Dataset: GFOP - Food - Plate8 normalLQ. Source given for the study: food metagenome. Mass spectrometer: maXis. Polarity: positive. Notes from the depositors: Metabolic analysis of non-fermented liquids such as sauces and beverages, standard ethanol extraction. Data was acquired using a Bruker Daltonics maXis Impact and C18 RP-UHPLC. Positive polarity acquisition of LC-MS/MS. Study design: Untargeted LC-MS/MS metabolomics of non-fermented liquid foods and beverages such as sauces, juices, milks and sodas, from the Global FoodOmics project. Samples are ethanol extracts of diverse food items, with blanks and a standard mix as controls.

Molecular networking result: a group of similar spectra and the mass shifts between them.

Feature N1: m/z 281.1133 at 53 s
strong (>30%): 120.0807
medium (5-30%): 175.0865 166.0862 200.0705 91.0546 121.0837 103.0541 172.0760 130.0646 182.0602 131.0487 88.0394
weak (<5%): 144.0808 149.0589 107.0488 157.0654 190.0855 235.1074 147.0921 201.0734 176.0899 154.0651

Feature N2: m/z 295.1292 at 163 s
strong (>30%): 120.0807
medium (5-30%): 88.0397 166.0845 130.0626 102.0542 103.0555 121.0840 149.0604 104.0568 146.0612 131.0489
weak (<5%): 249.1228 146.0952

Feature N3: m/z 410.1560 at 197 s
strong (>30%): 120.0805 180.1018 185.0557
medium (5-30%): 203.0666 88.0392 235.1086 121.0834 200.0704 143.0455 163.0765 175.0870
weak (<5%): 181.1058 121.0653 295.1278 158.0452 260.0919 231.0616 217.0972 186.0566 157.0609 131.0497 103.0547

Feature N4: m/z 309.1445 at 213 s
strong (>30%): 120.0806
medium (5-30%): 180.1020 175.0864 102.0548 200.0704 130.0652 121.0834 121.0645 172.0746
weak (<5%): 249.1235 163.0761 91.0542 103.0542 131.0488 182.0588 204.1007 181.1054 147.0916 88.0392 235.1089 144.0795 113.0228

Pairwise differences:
N4 - N1: 28.0311 (+C2H4)
N2 - N1: 14.0159 (+CH2)
N3 - N4: 101.0115 (+C3H3NO3)

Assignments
N1: [M+H]+ of Asp-Phe (C13H16N2O5); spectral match. NC(CC(=O)O)C(=O)NC(Cc1ccccc1)C(=O)O. Compound class: Organic acids and derivatives / Carboxylic acids and derivatives.
N4: Main product ions: 180.1020 C10H14NO2+, 120.0806 C8H10N+. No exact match. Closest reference: 3-amino-4-((1-methoxy-1-oxo-3-phenylpropan-2-yl)amino)-2-oxobutanoic acid, COC(=O)C(Cc1ccccc1)NCC(N)C(=O)C(=O)O ([M+H]+ 295.1288), shifted by +14.0157 (+CH2). Ion C15H21N2O5+, neutral C15H20N2O5. Suggests one more CH2 (methylated form or homolog). The formula is firmer than the structure.
N2: Likely formula C14H18N2O5 ([M+H]+, ion C14H19N2O5+). Class: Carboxylic acids and derivatives.
N3: Likely formula C18H23N3O8 ([M+H]+, ion C18H24N3O8+).
